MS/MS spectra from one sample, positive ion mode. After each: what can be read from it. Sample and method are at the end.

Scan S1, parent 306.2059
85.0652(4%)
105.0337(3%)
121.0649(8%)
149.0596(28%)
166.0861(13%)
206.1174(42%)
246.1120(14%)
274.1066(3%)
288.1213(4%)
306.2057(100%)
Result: Likely formula C18H27NO3 ([M+H]+, ion C18H28NO3+). Confidence 0.95. Elutes at 222 s.
Ranked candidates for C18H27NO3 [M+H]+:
- CC1(C)CC(O)CC(C)(C)N1CCOC(=O)c1ccccc1 (in silico) 0.13
- other 0.87
Fragment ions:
- 306.2057 C18H28NO3+ precursor
- 206.1174 C12H16NO2+ (loss of C6H12O)
- 166.0861 C9H12NO2+ (loss of C9H16O)
- 149.0596 C9H9O2+ (loss of C9H19NO)
- 121.0649 C8H9O+ (loss of C10H19NO2)
- 105.0337 C7H5O+
- 85.0652 C5H9O+

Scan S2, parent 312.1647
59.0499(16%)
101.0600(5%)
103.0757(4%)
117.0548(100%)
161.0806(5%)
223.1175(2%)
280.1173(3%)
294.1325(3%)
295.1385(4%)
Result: Likely formula C12H22O8 ([M+NH4]+, ion C12H26NO8+). Confidence 0.98. Elutes at 223 s.
Ranked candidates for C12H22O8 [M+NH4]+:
- COC(=O)COCCOCCOCCOCC(=O)OC 0.09
- CC(O)C(=O)OCCOCCOCCOC(=O)C(C)O 0.08
- O=C(O)CCOCCOCCOCCOCCC(=O)O 0.06
- COCC(=O)OCCOCCOCCOC(=O)COC 0.04
- other 0.73
Fragment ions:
- 161.0806 C7H13O4+ (loss of C5H13NO4)
- 117.0548 C5H9O3+ (loss of C7H17NO5)
- 103.0757 C5H11O2+
- 101.0600 C5H9O2+
- 59.0499 C3H7O+

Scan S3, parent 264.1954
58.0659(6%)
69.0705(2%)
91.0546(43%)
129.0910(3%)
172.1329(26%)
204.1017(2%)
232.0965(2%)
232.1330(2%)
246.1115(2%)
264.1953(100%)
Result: Likely formula C16H26NO2 ([M]+, ion C16H26NO2+). Confidence 0.91. Elutes at 223 s.
Ranked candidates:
- COC(=O)CCCCC[N+](C)(C)Cc1ccccc1 as [M]+ (in silico) 0.21
- methyl 6-[benzyl(ethyl)amino]hexanoate, CCN(CCCCCC(=O)OC)Cc1ccccc1 as [M+H]+ 0.09
- other 0.70
Fragment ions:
- 264.1953 C16H26NO2+ precursor
- 172.1329 C9H18NO2+ (loss of C7H8)
- 129.0910 C7H13O2+ (loss of C9H13N)
- 91.0546 C7H7+ (loss of C9H19NO2)
- 69.0705 C5H9+ (loss of C11H17NO2)
- 58.0659 C3H8N+

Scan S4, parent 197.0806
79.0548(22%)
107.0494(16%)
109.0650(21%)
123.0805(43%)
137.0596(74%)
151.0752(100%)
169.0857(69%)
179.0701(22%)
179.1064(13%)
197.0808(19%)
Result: Composition C10H13O4+; not identified further. Confidence 1.00. Elutes at 224 s.
Fragment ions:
- 197.0808 C10H13O4+ precursor
- 179.0701 C10H11O3+ (loss of H2O)
- 169.0857 C9H13O3+ (loss of CO)
- 151.0752 C9H11O2+ (loss of CH2O2)
- 137.0596 C8H9O2+ (loss of C2H4O2)
- 123.0805 C8H11O+ (loss of C2H2O3)
- 109.0650 C7H9O+ (loss of C3H4O3)
- 107.0494 C7H7O+ (loss of C3H6O3)
- 79.0548 C6H7+ (loss of C4H6O4)

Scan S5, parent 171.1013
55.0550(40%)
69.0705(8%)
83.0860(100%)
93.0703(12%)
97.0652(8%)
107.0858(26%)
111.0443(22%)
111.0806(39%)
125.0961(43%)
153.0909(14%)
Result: Composition C9H15O3+; not identified further. Confidence 1.00. Elutes at 226 s.
Fragment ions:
- 153.0909 C9H13O2+ (loss of H2O)
- 125.0961 C8H13O+ (loss of CH2O2)
- 111.0806 C7H11O+ (loss of C2H4O2)
- 111.0443 C6H7O2+ (loss of C3H8O)
- 107.0858 C8H11+ (loss of CH2O2 + H2O)
- 97.0652 C6H9O+ (loss of C3H6O2)
- 93.0703 C7H9+ (loss of C2H6O3)
- 83.0860 C6H11+ (loss of C3H4O3)
- 69.0705 C5H9+ (loss of C4H6O3)
- 55.0550 C4H7+ (loss of C5H8O3)

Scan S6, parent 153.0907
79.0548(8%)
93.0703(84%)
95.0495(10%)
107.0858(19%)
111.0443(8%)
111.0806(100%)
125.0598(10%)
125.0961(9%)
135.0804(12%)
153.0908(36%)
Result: Composition C9H13O2+; not identified further. Confidence 1.00. Elutes at 227 s.
Fragment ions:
- 153.0908 C9H13O2+ precursor
- 135.0804 C9H11O+ (loss of H2O)
- 125.0961 C8H13O+ (loss of CO)
- 125.0598 C7H9O2+ (loss of C2H4)
- 111.0806 C7H11O+ (loss of C2H2O)
- 111.0443 C6H7O2+ (loss of C3H6)
- 107.0858 C8H11+ (loss of CH2O2)
- 95.0495 C6H7O+ (loss of C3H6O)
- 93.0703 C7H9+ (loss of C2H4O2)
- 79.0548 C6H7+ (loss of C3H6O2)

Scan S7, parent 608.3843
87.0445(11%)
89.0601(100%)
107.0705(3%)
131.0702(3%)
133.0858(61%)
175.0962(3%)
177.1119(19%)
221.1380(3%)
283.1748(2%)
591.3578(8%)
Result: [M+NH4]+ of C26H54O14. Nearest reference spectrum HO-PEG13-OH, C(COCCO)OCCOCCOCCOCCOCCOCCOCCOCCOCCOCCOCCO; the fit is partial, so an isomer is as likely. Elutes at 227 s.
Fragment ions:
- 221.1380 C10H21O5+
- 177.1119 C8H17O4+
- 133.0858 C6H13O3+
- 89.0601 C4H9O2+
- 87.0445 C4H7O2+

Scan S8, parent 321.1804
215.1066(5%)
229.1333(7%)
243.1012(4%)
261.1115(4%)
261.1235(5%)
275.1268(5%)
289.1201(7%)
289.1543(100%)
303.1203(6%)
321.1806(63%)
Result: Unassigned. Elutes at 229 s.

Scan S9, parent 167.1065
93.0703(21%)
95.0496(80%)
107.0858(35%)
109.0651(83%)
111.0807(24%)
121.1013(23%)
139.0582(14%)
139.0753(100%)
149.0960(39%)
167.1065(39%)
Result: Composition C10H15O2+; not identified further. Confidence 1.00. Elutes at 230 s.
Fragment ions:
- 167.1065 C10H15O2+ precursor
- 149.0960 C10H13O+ (loss of H2O)
- 139.0753 C8H11O2+ (loss of C2H4)
- 121.1013 C9H13+ (loss of CH2O2)
- 111.0807 C7H11O+ (loss of C3H4O)
- 109.0651 C7H9O+ (loss of C3H6O)
- 107.0858 C8H11+ (loss of C2H4O2)
- 95.0496 C6H7O+ (loss of C4H8O)
- 93.0703 C7H9+ (loss of C3H6O2)

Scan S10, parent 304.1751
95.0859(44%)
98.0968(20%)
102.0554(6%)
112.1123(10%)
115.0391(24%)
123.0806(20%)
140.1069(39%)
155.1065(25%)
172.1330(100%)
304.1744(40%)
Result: Likely formula C14H25NO6 ([M+H]+, ion C14H26NO6+). Confidence 0.97. Elutes at 231 s.
Fragment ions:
- 304.1744 C14H26NO6+ precursor
- 172.1330 C9H18NO2+ (loss of C5H8O4)
- 155.1065 C9H15O2+ (loss of C5H11NO4)
- 140.1069 C8H14NO+ (loss of C6H12O5)
- 123.0806 C8H11O+ (loss of C6H15NO5)
- 115.0391 C5H7O3+ (loss of C9H19NO3)
- 112.1123 C7H14N+ (loss of C7H12O6)
- 102.0554 C4H8NO2+
- 98.0968 C6H12N+
- 95.0859 C7H11+

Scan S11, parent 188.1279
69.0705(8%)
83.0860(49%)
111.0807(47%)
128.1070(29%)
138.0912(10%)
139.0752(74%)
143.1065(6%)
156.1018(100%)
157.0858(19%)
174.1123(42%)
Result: Likely formula C9H17NO3 ([M+H]+, ion C9H18NO3+). Class: Fatty Acyls. Confidence 0.93. Elutes at 233 s.
Ranked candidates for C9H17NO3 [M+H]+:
- methyl 8-amino-8-oxooctanoate, COC(=O)CCCCCCC(N)=O 0.35
- 9-amino-9-oxononanoic acid, NC(=O)CCCCCCCC(=O)O 0.04
- other 0.61
Fragment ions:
- 174.1123 C8H16NO3+ (loss of CH2)
- 157.0858 C8H13O3+ (loss of CH5N)
- 156.1018 C8H14NO2+ (loss of CH4O)
- 143.1065 C8H15O2+ (loss of CH3NO)
- 139.0752 C8H11O2+ (loss of CH7NO)
- 138.0912 C8H12NO+ (loss of CH6O2)
- 128.1070 C7H14NO+ (loss of C2H4O2)
- 111.0807 C7H11O+ (loss of C2H7NO2)
- 83.0860 C6H11+ (loss of C3H7NO3)
- 69.0705 C5H9+ (loss of C4H9NO3)

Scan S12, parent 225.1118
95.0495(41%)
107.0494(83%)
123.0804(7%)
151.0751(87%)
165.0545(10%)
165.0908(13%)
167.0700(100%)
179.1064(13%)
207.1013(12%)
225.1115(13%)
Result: Composition C12H17O4+; not identified further. Confidence 1.00. Elutes at 234 s.
Fragment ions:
- 225.1115 C12H17O4+ precursor
- 207.1013 C12H15O3+ (loss of H2O)
- 179.1064 C11H15O2+ (loss of CH2O2)
- 167.0700 C9H11O3+ (loss of C3H6O)
- 165.0908 C10H13O2+ (loss of C2H4O2)
- 165.0545 C9H9O3+ (loss of C3H8O)
- 151.0751 C9H11O2+ (loss of C3H6O2)
- 123.0804 C8H11O+ (loss of C4H6O3)
- 107.0494 C7H7O+ (loss of C5H10O3)
- 95.0495 C6H7O+ (loss of C6H10O3)

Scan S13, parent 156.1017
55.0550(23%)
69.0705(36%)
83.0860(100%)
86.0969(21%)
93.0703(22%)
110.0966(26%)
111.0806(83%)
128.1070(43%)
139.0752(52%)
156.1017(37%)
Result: Composition C8H14NO2+; not identified further. Confidence 1.00. Elutes at 235 s.
Fragment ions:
- 156.1017 C8H14NO2+ precursor
- 139.0752 C8H11O2+ (loss of NH3)
- 128.1070 C7H14NO+ (loss of CO)
- 111.0806 C7H11O+ (loss of CH3NO)
- 110.0966 C7H12N+ (loss of CH2O2)
- 93.0703 C7H9+ (loss of CH5NO2)
- 86.0969 C5H12N+ (loss of C3H2O2)
- 83.0860 C6H11+ (loss of C2H3NO2)
- 69.0705 C5H9+ (loss of C3H5NO2)
- 55.0550 C4H7+ (loss of C4H7NO2)

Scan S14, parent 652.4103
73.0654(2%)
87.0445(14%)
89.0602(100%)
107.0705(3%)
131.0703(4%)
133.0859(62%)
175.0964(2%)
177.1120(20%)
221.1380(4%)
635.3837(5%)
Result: Level 3: C28H58O15 | [M+NH4]+ | HO-PEG14-OH or isomer | OCCOCCOCCOCCOCCOCCOCCOCCOCCOCCOCCOCCOCCOCCO. Elutes at 235 s.
Fragment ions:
- 221.1380 C10H21O5+
- 177.1120 C8H17O4+
- 175.0964 C8H15O4+
- 133.0859 C6H13O3+
- 131.0703 C6H11O3+
- 89.0602 C4H9O2+
- 87.0445 C4H7O2+
- 73.0654 C4H9O+

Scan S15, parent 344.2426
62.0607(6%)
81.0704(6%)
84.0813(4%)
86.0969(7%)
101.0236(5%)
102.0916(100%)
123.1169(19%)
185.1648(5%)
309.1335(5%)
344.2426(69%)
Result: Tentative composition C18H34NO5+. Confidence 0.69. Elutes at 239 s.
Fragment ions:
- 344.2426 C18H34NO5+ precursor
- 123.1169 C9H15+
- 102.0916 C5H12NO+
- 101.0236 C4H5O3+
- 86.0969 C5H12N+
- 84.0813 C5H10N+
- 81.0704 C6H9+
- 62.0607 C2H8NO+

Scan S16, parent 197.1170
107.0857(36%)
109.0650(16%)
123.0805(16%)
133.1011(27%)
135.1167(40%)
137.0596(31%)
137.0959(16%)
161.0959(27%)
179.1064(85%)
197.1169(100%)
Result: Likely formula C11H16O3 ([M+H]+, ion C11H17O3+). Confidence 0.97. Elutes at 239 s.
Ranked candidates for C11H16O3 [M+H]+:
- Loliolide, CC1(C)CC(O)CC2(C)OC(=O)C=C12 0.31
- other 0.69
Fragment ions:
- 197.1169 C11H17O3+ precursor
- 179.1064 C11H15O2+ (loss of H2O)
- 161.0959 C11H13O+ (loss of 2 H2O)
- 137.0959 C9H13O+ (loss of C2H4O2)
- 137.0596 C8H9O2+ (loss of C3H8O)
- 135.1167 C10H15+ (loss of CH2O3)
- 133.1011 C10H13+ (loss of CH2O2 + H2O)
- 123.0805 C8H11O+ (loss of C3H6O2)
- 109.0650 C7H9O+ (loss of C4H8O2)
- 107.0857 C8H11+ (loss of C3H6O3)

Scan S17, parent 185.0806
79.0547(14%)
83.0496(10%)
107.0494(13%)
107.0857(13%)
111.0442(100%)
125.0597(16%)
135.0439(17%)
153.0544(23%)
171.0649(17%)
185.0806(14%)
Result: Composition C9H13O4+; not identified further. Confidence 1.00. Elutes at 239 s.
Fragment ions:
- 185.0806 C9H13O4+ precursor
- 171.0649 C8H11O4+ (loss of CH2)
- 153.0544 C8H9O3+ (loss of CH4O)
- 135.0439 C8H7O2+ (loss of CH6O2)
- 125.0597 C7H9O2+ (loss of C2H4O2)
- 111.0442 C6H7O2+ (loss of C3H6O2)
- 107.0857 C8H11+ (loss of CH2O4)
- 107.0494 C7H7O+ (loss of C2H6O3)
- 83.0496 C5H7O+ (loss of C4H6O3)
- 79.0547 C6H7+ (loss of C3H6O4)

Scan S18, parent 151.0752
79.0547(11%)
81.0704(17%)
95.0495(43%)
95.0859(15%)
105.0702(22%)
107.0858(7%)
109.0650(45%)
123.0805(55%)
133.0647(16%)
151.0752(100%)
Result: Composition C9H11O2+; not identified further. Confidence 1.00. Elutes at 240 s.
Fragment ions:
- 151.0752 C9H11O2+ precursor
- 133.0647 C9H9O+ (loss of H2O)
- 123.0805 C8H11O+ (loss of CO)
- 109.0650 C7H9O+ (loss of C2H2O)
- 107.0858 C8H11+ (loss of CO2)
- 105.0702 C8H9+ (loss of CH2O2)
- 95.0859 C7H11+ (loss of C2O2)
- 95.0495 C6H7O+ (loss of C3H4O)
- 81.0704 C6H9+ (loss of C3H2O2)
- 79.0547 C6H7+ (loss of C3H4O2)

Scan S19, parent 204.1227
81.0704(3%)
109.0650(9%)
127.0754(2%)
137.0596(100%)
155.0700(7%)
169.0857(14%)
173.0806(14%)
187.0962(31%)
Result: Likely formula C9H14O4 ([M+NH4]+, ion C9H18NO4+). Confidence 0.97. Elutes at 241 s.
Ranked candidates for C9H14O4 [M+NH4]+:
- COC(=O)C12CCC(C)(O1)C(O)C2 0.09
- methyl 4-(5-oxooxolan-2-yl)butanoate, COC(=O)CCCC1CCC(=O)O1 0.06
- other 0.85
Fragment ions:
- 187.0962 C9H15O4+ (loss of NH3)
- 173.0806 C8H13O4+ (loss of CH5N)
- 169.0857 C9H13O3+ (loss of H2O + NH3)
- 155.0700 C8H11O3+ (loss of CH7NO)
- 137.0596 C8H9O2+ (loss of CH9NO2)
- 109.0650 C7H9O+ (loss of C2H9NO3)

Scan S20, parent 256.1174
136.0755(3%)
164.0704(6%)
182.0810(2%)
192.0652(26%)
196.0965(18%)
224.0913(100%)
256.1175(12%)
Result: Likely formula C12H17NO5 ([M+H]+, ion C12H18NO5+). Confidence 0.94. Elutes at 241 s.
Ranked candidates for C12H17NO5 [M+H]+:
- COC(=O)CCC1(C)C=C(CC(=O)OC)NC1=O 0.08
- COC(=O)C=C1CNC(=O)C1(C)CCC(=O)OC 0.06
- COC(=O)CCC1C(=O)NC2(C)OC(=O)CC12C 0.04
- other 0.82
Fragment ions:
- 256.1175 C12H18NO5+ precursor
- 224.0913 C11H14NO4+ (loss of CH4O)
- 196.0965 C10H14NO3+ (loss of C2H4O2)
- 192.0652 C10H10NO3+ (loss of C2H8O2)
- 164.0704 C9H10NO2+ (loss of C3H8O3)

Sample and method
Source given for the study: environmental samples
Mass spectrometer: QExactive+
Preparation in this study: Dried extracts redissolved in 50% aqueous methanol; C18 UHPLC, water/acetonitrile with 0.1% formic acid, 0.4 mL/min gradient; Q Exactive+ positive mode data-dependent MS/MS.
Treatment: DOM plus medium algal extract (15 ug)
Material: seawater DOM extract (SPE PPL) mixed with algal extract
Project: DOM LCMS Interlab Ring Trial - Lab 9
